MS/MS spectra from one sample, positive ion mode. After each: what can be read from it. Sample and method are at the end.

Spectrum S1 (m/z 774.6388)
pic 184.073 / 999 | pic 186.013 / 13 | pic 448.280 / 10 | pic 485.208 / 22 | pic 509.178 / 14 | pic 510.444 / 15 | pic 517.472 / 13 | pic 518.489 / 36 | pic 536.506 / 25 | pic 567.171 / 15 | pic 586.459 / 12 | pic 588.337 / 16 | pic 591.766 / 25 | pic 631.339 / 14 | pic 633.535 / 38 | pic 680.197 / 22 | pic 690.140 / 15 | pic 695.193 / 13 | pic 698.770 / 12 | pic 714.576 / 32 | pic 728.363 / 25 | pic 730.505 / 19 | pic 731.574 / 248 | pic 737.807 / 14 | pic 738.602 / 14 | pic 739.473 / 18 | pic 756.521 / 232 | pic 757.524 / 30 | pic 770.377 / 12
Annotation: Lipid: PC O-36:1 (C44H88NO7P, [M+H]+). Observed at 80.0 min.
Peak formulas, by exact mass: 184.073: C5H15NO4P+

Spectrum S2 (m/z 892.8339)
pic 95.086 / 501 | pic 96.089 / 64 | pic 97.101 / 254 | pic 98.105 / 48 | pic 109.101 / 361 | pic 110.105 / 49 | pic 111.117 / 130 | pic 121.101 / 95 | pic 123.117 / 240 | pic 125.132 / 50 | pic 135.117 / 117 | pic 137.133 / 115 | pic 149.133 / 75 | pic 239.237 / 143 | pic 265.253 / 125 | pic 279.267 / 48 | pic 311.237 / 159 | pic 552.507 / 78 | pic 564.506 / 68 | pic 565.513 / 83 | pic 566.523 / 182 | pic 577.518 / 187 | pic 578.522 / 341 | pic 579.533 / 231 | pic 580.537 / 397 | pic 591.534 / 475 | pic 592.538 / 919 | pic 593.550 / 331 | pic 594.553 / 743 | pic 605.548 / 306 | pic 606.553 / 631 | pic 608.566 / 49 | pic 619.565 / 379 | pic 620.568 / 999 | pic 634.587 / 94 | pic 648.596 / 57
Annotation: Lipid: TG 53:1 (C56H106O6, [M+NH4]+). Observed at 71.7 min.
Peak formulas, by exact mass: 648.596: C41H78NO4+ | 619.565: C40H75O4+ | 605.548: C39H73O4+ | 593.550: C38H73O4+ | 591.534: C38H71O4+ | 579.533: C37H71O4+ | 577.518: C37H69O4+ | 311.237: C22H31O+ | 279.267: C19H35O+ | 265.253: C18H33O+ | 239.237: C16H31O+ | 149.133: C11H17+ | 137.133: C10H17+ | 135.117: C10H15+ | 125.132: C9H17+ | 123.117: C9H15+ | 121.101: C9H13+ | 111.117: C8H15+ | 109.101: C8H13+ | 97.101: C7H13+ | 95.086: C7H11+

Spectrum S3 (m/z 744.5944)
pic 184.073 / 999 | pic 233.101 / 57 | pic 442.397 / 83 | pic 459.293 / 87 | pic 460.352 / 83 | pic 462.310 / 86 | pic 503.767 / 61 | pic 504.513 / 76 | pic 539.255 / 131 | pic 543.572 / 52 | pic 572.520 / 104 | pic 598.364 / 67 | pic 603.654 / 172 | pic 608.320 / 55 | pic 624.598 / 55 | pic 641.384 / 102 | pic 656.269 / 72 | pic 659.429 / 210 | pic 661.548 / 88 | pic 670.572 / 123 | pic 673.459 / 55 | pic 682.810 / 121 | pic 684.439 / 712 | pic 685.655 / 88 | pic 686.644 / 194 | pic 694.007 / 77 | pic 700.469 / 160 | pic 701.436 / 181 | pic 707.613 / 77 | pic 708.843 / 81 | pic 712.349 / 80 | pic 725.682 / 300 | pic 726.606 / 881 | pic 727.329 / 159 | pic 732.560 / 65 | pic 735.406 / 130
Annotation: [M+H]+ of PC O-34:2, C42H82NO7P (rule-based lipid annotation). Observed at 83.8 min.
Peak formulas, by exact mass: 572.520: C34H71NO3P+ | 504.513: C34H66NO+ | 184.073: C5H15NO4P+

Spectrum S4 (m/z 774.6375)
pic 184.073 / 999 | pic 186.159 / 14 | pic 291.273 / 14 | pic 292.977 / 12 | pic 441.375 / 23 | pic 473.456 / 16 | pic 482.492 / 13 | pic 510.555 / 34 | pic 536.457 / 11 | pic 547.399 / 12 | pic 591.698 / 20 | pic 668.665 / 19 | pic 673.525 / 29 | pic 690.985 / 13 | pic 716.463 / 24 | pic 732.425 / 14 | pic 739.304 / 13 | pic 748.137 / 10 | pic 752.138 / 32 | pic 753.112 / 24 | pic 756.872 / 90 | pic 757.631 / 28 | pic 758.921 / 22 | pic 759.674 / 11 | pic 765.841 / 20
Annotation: Lipid: PC O-36:1 (C44H88NO7P, [M+H]+). Observed at 75.7 min.
Peak formulas, by exact mass: 184.073: C5H15NO4P+

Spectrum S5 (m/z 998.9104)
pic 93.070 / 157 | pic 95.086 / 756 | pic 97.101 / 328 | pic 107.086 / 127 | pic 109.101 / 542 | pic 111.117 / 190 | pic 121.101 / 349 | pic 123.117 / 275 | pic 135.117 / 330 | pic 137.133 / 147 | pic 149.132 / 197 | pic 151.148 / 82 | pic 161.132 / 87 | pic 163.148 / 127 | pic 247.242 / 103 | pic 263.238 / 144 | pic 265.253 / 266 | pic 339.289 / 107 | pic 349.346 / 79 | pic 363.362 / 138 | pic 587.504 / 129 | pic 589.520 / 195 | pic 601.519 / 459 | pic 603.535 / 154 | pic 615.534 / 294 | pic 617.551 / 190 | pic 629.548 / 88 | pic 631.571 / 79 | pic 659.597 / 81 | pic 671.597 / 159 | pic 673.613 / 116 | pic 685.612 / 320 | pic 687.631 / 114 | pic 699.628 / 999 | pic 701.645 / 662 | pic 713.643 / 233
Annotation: Level 3: TG 61:4 | C64H116O6 | [M+NH4]+. Observed at 72.5 min.
Peak formulas, by exact mass: 713.643: C47H85O4+ | 701.645: C46H85O4+ | 699.628: C46H83O4+ | 687.631: C45H83O4+ | 685.612: C45H81O4+ | 673.613: C44H81O4+ | 671.597: C44H79O4+ | 659.597: C43H79O4+ | 629.548: C41H73O4+ | 617.551: C40H73O4+ | 615.534: C40H71O4+ | 603.535: C39H71O4+ | 601.519: C39H69O4+ | 589.520: C38H69O4+ | 587.504: C38H67O4+ | 363.362: C25H47O+ | 349.346: C24H45O+ | 339.289: C21H39O3+ | 265.253: C18H33O+ | 263.238: C18H31O+ | 247.242: C18H31+ | 163.148: C12H19+ | 161.132: C12H17+ | 151.148: C11H19+ | 149.132: C11H17+ | 137.133: C10H17+ | 135.117: C10H15+ | 123.117: C9H15+ | 121.101: C9H13+ | 111.117: C8H15+ | 109.101: C8H13+ | 107.086: C8H11+ | 97.101: C7H13+ | 95.086: C7H11+ | 93.070: C7H9+

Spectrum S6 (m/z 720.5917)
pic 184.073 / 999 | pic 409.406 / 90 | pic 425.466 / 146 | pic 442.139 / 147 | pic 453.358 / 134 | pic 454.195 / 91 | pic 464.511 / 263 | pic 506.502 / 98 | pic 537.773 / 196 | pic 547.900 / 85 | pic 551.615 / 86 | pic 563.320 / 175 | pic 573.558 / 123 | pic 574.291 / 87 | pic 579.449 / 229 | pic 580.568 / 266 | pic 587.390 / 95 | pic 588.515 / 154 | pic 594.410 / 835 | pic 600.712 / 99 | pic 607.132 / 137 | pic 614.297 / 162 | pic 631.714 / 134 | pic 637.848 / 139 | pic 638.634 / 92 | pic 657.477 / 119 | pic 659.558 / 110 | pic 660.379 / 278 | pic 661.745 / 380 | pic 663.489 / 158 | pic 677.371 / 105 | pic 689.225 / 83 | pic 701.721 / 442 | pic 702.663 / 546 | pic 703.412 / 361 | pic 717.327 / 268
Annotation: Lipid: PC O-32:0 (C40H82NO7P, [M+H]+). Observed at 83.7 min.
Peak formulas, by exact mass: 580.568: C37H74NO3+ | 573.558: C39H73O2+ | 551.615: C38H79O+ | 409.406: C27H53O2+ | 184.073: C5H15NO4P+

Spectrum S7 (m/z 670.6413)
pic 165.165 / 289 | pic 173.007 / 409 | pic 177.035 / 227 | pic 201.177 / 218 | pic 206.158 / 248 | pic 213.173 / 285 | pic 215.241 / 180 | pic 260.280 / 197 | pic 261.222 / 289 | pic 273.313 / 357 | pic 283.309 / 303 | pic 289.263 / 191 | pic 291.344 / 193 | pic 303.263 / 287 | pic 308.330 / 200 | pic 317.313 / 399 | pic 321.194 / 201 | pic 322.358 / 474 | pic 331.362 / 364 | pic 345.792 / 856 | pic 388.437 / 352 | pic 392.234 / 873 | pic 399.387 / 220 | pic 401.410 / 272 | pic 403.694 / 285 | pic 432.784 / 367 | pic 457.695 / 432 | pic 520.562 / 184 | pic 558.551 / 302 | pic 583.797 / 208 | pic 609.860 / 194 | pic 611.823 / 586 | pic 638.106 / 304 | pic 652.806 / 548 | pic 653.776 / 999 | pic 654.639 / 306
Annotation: No confident match or formula. Observed at 72.8 min.

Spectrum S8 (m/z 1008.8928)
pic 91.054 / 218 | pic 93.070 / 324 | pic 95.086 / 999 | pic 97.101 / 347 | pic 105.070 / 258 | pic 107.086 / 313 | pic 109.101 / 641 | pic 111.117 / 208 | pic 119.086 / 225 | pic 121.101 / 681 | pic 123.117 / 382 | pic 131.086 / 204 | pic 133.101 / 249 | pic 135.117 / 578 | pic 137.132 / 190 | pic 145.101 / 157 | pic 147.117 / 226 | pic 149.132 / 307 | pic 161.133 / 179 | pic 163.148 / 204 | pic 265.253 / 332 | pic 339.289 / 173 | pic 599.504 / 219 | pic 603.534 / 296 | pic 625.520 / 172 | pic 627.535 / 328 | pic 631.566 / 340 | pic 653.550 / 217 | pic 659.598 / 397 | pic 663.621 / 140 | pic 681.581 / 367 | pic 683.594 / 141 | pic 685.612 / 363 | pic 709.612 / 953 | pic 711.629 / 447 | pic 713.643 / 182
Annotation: triacylglycerol; TG 62:6; C65H114O6; [M+NH4]+. Only the total of carbons and double bonds is known. Observed at 71.8 min.
Peak formulas, by exact mass: 713.643: C47H85O4+ | 711.629: C47H83O4+ | 709.612: C47H81O4+ | 685.612: C45H81O4+ | 681.581: C45H77O4+ | 659.598: C43H79O4+ | 653.550: C43H73O4+ | 631.566: C41H75O4+ | 627.535: C41H71O4+ | 625.520: C41H69O4+ | 603.534: C39H71O4+ | 599.504: C39H67O4+ | 339.289: C21H39O3+ | 265.253: C18H33O+ | 163.148: C12H19+ | 161.133: C12H17+ | 149.132: C11H17+ | 147.117: C11H15+ | 145.101: C11H13+ | 137.132: C10H17+ | 135.117: C10H15+ | 133.101: C10H13+ | 131.086: C10H11+ | 123.117: C9H15+ | 121.101: C9H13+ | 119.086: C9H11+ | 111.117: C8H15+ | 109.101: C8H13+ | 107.086: C8H11+ | 105.070: C8H9+ | 97.101: C7H13+ | 95.086: C7H11+ | 93.070: C7H9+ | 91.054: C7H7+

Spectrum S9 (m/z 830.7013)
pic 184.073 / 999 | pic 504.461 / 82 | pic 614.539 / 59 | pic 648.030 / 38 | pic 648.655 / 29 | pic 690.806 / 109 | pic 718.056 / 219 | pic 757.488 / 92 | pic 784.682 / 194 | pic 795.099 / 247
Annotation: [M+H]+ of PC O-40:1, C48H96NO7P (rule-based lipid annotation). Observed at 72.8 min.
Peak formulas, by exact mass: 184.073: C5H15NO4P+

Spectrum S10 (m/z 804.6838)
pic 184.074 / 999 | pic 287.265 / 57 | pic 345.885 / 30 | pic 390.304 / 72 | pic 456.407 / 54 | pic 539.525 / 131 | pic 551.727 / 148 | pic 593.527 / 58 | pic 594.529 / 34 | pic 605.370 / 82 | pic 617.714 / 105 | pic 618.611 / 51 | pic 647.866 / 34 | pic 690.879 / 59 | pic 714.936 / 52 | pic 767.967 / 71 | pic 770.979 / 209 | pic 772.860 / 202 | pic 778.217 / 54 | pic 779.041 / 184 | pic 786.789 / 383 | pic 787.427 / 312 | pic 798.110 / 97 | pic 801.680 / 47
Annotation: [M+H]+ of PC O-38:0, C46H94NO7P (rule-based lipid annotation). Sum composition; the individual chains are not resolved. Observed at 74.0 min.
Peak formulas, by exact mass: 593.527: C34H74O5P+ | 456.407: C27H54NO4+ | 184.074: C5H15NO4P+

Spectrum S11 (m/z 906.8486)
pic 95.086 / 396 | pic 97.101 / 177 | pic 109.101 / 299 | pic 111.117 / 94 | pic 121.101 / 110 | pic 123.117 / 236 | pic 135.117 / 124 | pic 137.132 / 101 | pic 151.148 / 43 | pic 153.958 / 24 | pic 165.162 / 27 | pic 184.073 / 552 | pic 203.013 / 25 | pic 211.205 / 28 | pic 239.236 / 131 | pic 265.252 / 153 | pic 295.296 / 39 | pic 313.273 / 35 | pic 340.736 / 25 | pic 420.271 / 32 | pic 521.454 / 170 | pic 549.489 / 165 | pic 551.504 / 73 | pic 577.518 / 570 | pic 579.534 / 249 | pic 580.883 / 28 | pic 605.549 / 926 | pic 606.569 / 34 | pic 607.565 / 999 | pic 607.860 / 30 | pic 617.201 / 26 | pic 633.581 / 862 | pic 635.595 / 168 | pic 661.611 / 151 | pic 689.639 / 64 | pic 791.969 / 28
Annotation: Lipid: TG 54:1 (C57H108O6, [M+NH4]+). Observed at 72.3 min.
Peak formulas, by exact mass: 661.611: C43H81O4+ | 635.595: C41H79O4+ | 633.581: C41H77O4+ | 607.565: C39H75O4+ | 605.549: C39H73O4+ | 579.534: C37H71O4+ | 577.518: C37H69O4+ | 551.504: C35H67O4+ | 549.489: C35H65O4+ | 265.252: C18H33O+ | 239.236: C16H31O+ | 151.148: C11H19+ | 137.132: C10H17+ | 135.117: C10H15+ | 123.117: C9H15+ | 121.101: C9H13+ | 111.117: C8H15+ | 109.101: C8H13+ | 97.101: C7H13+ | 95.086: C7H11+

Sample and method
Organism: Homo sapiens
Mass spectrometer: LTQ Orbitrap Velos
Extract: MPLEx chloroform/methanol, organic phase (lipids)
Time: 24 h
Method: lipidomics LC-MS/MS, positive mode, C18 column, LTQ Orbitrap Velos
Material: cultured lung cells, lipid extract
Strain: Calu-3
Treatment: mock infection
Study: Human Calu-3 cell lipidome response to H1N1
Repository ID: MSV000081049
